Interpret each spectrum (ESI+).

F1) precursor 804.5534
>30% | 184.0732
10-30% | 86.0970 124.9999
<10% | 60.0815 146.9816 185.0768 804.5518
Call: C46H79NO8P+; most likely C46H78NO8P as [M+H]+. No structure assigned. Likely class: Glycerophospholipids. Confidence 0.99. tR 11.4 min.
Peak assignments: 804.5518 = C46H79NO8P+ precursor | 184.0732 = C5H15NO4P+ | 124.9999 = C2H6O4P+ | 86.0970 = C5H12N+

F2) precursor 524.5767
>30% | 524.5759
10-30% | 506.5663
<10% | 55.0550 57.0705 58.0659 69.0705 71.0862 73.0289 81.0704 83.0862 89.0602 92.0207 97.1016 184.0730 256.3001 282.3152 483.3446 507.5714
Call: C35H74NO+; most likely C35H73NO as [M+H]+. No structure assigned. Confidence 0.91. tR 11.4 min.
Candidates for C35H73NO [M+H]+, with the chance of each: 18-(heptadecylamino)octadecan-7-ol, CCCCCCCCCCCCCCCCCNCCCCCCCCCCCC(O)CCCCCC: 0.08 | CCCCCCCCCCCCCCCCCNCC(O)CCCCCCCCCCCCCCCC (in silico): 0.07 | not listed: 0.85
Peak assignments: 524.5759 = C35H74NO+ precursor | 506.5663 = C35H72N+ (loss of H2O) | 256.3001 = C17H38N+ | 97.1016 = C7H13+ | 83.0862 = C6H11+ | 81.0704 = C6H9+ | 71.0862 = C5H11+ | 69.0705 = C5H9+ | 58.0659 = C3H8N+ | 57.0705 = C4H9+ | 55.0550 = C4H7+

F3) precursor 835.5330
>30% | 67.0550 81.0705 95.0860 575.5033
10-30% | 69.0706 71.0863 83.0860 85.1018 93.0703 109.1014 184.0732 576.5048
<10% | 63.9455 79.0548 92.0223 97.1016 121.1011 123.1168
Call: C43H80O13P+; most likely C43H79O13P as [M+H]+. No structure assigned. Confidence 0.95. tR 11.4 min.
Peak assignments: 575.5033 = C37H67O4+ | 184.0732 = C9H12O4+• | 123.1168 = C9H15+ | 121.1011 = C9H13+ | 109.1014 = C8H13+ | 97.1016 = C7H13+ | 95.0860 = C7H11+ | 93.0703 = C7H9+ | 85.1018 = C6H13+ | 83.0860 = C6H11+ | 81.0705 = C6H9+ | 79.0548 = C6H7+ | 71.0863 = C5H11+ | 69.0706 = C5H9+ | 67.0550 = C5H7+

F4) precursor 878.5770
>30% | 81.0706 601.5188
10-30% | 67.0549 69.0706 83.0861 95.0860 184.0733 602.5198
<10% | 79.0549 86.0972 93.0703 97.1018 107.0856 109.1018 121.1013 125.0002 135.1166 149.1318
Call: Lipid: PI 36:3 (C45H81O13P, [M+NH4]+). Only the total of carbons and double bonds is known. tR 11.6 min.
Peak assignments: 135.1166 = C10H15+ | 121.1013 = C9H13+ | 109.1018 = C8H13+ | 107.0856 = C8H11+ | 97.1018 = C7H13+ | 95.0860 = C7H11+ | 93.0703 = C7H9+ | 83.0861 = C6H11+ | 81.0706 = C6H9+ | 79.0549 = C6H7+ | 69.0706 = C5H9+ | 67.0549 = C5H7+

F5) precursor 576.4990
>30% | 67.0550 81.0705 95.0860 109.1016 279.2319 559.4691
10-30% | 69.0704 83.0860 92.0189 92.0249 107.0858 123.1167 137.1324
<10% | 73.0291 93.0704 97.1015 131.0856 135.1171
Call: C36H66NO4+; most likely C36H62O4 as [M+NH4]+. No structure assigned. Confidence 0.81. tR 11.7 min.
Candidates for C36H62O4 [M+NH4]+, with the chance of each: CCCCCC=CCC=CCCCCCCCC(=O)OC(C=CC=CCCCCCCCC(=O)O)CCCCC: 0.07 | CCCCCC=CCC=CCCCCCCCC(=O)OC(CCCCCCC=CCC=CCCCCC)C(=O)O: 0.06 | not listed: 0.87
Peak assignments: 279.2319 = C18H31O2+ | 137.1324 = C10H17+ | 135.1171 = C10H15+ | 131.0856 = C10H11+ | 123.1167 = C9H15+ | 109.1016 = C8H13+ | 107.0858 = C8H11+ | 97.1015 = C7H13+ | 95.0860 = C7H11+ | 93.0704 = C7H9+ | 83.0860 = C6H11+ | 81.0705 = C6H9+ | 73.0291 = C3H5O2+ | 69.0704 = C5H9+ | 67.0550 = C5H7+

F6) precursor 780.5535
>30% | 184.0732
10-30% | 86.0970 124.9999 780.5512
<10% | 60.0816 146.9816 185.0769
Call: C44H79NO8P+; most likely C44H78NO8P as [M+H]+. No structure assigned. Confidence 0.99. tR 11.8 min.
Peak assignments: 780.5512 = C44H79NO8P+ precursor | 184.0732 = C5H15NO4P+ | 124.9999 = C2H6O4P+ | 86.0970 = C5H12N+

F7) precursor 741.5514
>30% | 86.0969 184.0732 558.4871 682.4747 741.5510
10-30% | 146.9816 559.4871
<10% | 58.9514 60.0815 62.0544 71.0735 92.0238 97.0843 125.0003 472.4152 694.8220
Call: C39H79N2NaO7P+; most likely C39H79N2O7P as [M+Na]+. No structure assigned. Confidence 0.97. tR 12.5 min.
Peak assignments: 741.5510 = C39H79N2NaO7P+ precursor | 558.4871 = C34H65NNaO3+ | 472.4152 = C29H55NNaO2+ | 146.9816 = C2H5NaO4P+ | 86.0969 = C5H12N+

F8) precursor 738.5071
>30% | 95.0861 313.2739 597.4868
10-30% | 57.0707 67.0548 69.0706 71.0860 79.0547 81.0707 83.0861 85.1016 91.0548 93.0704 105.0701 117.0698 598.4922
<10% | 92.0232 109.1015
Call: phosphatidylethanolamine; PE 36:5; C41H72NO8P; [M+H]+. tR 12.6 min.
Peak assignments: 313.2739 = C19H37O3+ | 117.0698 = C9H9+ | 109.1015 = C8H13+ | 105.0701 = C8H9+ | 95.0861 = C7H11+ | 93.0704 = C7H9+ | 91.0548 = C7H7+ | 85.1016 = C6H13+ | 83.0861 = C6H11+ | 81.0707 = C6H9+ | 79.0547 = C6H7+ | 71.0860 = C5H11+ | 69.0706 = C5H9+ | 67.0548 = C5H7+ | 57.0707 = C4H9+

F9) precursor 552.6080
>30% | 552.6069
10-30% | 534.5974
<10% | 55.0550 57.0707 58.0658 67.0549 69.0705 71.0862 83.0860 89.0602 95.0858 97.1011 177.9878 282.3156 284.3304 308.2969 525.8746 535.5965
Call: C37H78NO+; most likely C37H77NO as [M+H]+. No structure assigned. Confidence 0.83. tR 12.7 min.
Candidates for C37H77NO [M+H]+, with the chance of each: CCCCCCCCCCCCCCCCCCN(C)CC(O)CCCCCCCCCCCCCCCC (in silico): 0.12 | not listed: 0.88
Peak assignments: 552.6069 = C37H78NO+ precursor | 534.5974 = C37H76N+ (loss of H2O) | 282.3156 = C19H40N+ | 97.1011 = C7H13+ | 95.0858 = C7H11+ | 83.0860 = C6H11+ | 71.0862 = C5H11+ | 69.0705 = C5H9+ | 67.0549 = C5H7+ | 58.0658 = C3H8N+ | 57.0707 = C4H9+ | 55.0550 = C4H7+

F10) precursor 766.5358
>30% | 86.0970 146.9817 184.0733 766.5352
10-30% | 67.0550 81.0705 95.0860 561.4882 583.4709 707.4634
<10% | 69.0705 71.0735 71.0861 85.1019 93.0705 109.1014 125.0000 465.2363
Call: Ion formula C41H78NNaO8P+; adduct and structure open. Likely class: Glycerophospholipids. Confidence 0.99. tR 12.7 min.
Peak assignments: 766.5352 = C41H78NNaO8P+ precursor | 707.4634 = C38H69NaO8P+ (loss of C3H9N) | 146.9817 = C2H5NaO4P+ | 109.1014 = C8H13+ | 95.0860 = C7H11+ | 86.0970 = C5H12N+ | 81.0705 = C6H9+ | 71.0861 = C5H11+ | 69.0705 = C5H9+ | 67.0550 = C5H7+

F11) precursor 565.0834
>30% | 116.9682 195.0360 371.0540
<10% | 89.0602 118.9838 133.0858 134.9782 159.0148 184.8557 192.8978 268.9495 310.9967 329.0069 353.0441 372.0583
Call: Not annotated. tR 12.8 min.

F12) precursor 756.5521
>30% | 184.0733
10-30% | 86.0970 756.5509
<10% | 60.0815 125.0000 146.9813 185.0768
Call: Lipid PC 34:3 (C42H78NO8P, [M+H]+); chains and positions are not fixed. Confidence 0.98. tR 13.5 min.
Peak assignments: 756.5509 = C42H79NO8P+ precursor | 184.0733 = C5H15NO4P+ | 125.0000 = C2H6O4P+ | 86.0970 = C5H12N+

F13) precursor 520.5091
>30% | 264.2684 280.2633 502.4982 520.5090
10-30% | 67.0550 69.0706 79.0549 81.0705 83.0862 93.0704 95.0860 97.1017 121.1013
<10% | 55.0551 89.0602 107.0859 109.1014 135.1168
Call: Ion formula C34H66NO2+; adduct and structure open. Confidence 1.00. tR 13.5 min.
Peak assignments: 520.5090 = C34H66NO2+ precursor | 502.4982 = C34H64NO+ (loss of H2O) | 264.2684 = C18H34N+ | 135.1168 = C10H15+ | 121.1013 = C9H13+ | 109.1014 = C8H13+ | 107.0859 = C8H11+ | 97.1017 = C7H13+ | 95.0860 = C7H11+ | 93.0704 = C7H9+ | 83.0862 = C6H11+ | 81.0705 = C6H9+ | 79.0549 = C6H7+ | 69.0706 = C5H9+ | 67.0550 = C5H7+ | 55.0551 = C4H7+

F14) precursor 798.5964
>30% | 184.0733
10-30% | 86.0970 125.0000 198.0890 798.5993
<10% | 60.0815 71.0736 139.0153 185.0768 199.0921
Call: Tentative composition C45H85NO8P+. tR 13.6 min.
Peak assignments: 798.5993 = C45H85NO8P+ precursor | 198.0890 = C6H17NO4P+ | 184.0733 = C5H15NO4P+ | 125.0000 = C2H6O4P+ | 86.0970 = C5H12N+ | 60.0815 = C3H10N+

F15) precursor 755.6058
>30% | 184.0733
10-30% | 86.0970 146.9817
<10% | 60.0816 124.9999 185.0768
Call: Lipid SM 38:3;O2 (C43H83N2O6P, [M+H]+); chains and positions are not fixed. Confidence 0.96. tR 13.8 min.
Peak assignments: 184.0733 = C5H15NO4P+ | 124.9999 = C2H6O4P+ | 86.0970 = C5H12N+

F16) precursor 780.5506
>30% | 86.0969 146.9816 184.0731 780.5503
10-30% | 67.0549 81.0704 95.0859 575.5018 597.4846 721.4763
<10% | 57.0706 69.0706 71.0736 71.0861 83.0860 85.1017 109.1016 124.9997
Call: C42H80NNaO8P+; most likely C42H80NO8P as [M+Na]+. No structure assigned. Confidence 0.96. tR 14.1 min.
Peak assignments: 780.5503 = C42H80NNaO8P+ precursor | 575.5018 = C35H68NaO4+ | 146.9816 = C2H5NaO4P+ | 109.1016 = C8H13+ | 95.0859 = C7H11+ | 86.0969 = C5H12N+ | 85.1017 = C6H13+ | 83.0860 = C6H11+ | 81.0704 = C6H9+ | 71.0861 = C5H11+ | 67.0549 = C5H7+ | 57.0706 = C4H9+

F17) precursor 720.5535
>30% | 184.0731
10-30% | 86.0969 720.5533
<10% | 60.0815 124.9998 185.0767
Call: Level 3: PC 31:0 | C39H78NO8P | [M+H]+. tR 14.3 min.
Peak assignments: 720.5533 = C39H79NO8P+ precursor | 184.0731 = C5H15NO4P+ | 124.9998 = C2H6O4P+ | 86.0969 = C5H12N+

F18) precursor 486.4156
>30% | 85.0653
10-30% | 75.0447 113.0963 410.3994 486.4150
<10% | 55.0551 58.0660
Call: Tentative composition C28H56NO5+. Confidence 0.60. tR 14.3 min.
Peak assignments: 486.4150 = C28H56NO5+ precursor | 410.3994 = C26H52NO2+ (loss of C2H4O3) | 113.0963 = C7H13O+ | 85.0653 = C5H9O+ | 75.0447 = C3H7O2+ | 55.0551 = C4H7+

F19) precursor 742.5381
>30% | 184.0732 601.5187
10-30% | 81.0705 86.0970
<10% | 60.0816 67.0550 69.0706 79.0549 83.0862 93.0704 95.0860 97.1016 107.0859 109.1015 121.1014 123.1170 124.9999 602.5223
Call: Ion formula C41H77NO8P+; adduct and structure open. Likely class: Glycerophospholipids. Confidence 1.00. tR 14.5 min.
Peak assignments: 184.0732 = C5H15NO4P+ | 124.9999 = C2H6O4P+ | 109.1015 = C8H13+ | 95.0860 = C7H11+ | 86.0970 = C5H12N+ | 83.0862 = C6H11+ | 81.0705 = C6H9+ | 69.0706 = C5H9+ | 67.0550 = C5H7+

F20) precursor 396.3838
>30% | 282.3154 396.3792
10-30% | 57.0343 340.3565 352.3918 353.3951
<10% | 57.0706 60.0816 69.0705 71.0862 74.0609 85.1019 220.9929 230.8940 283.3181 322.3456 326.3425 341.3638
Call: Ion formula C25H50NO2+; adduct and structure open. Confidence 0.99. tR 14.6 min.
Peak assignments: 326.3425 = C21H44NO+ (loss of C4H6O) | 282.3154 = C19H40N+ | 57.0706 = C4H9+ | 57.0343 = C3H5O+

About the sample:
Species: Homo sapiens
MS platform: Q-Exactive MS
Study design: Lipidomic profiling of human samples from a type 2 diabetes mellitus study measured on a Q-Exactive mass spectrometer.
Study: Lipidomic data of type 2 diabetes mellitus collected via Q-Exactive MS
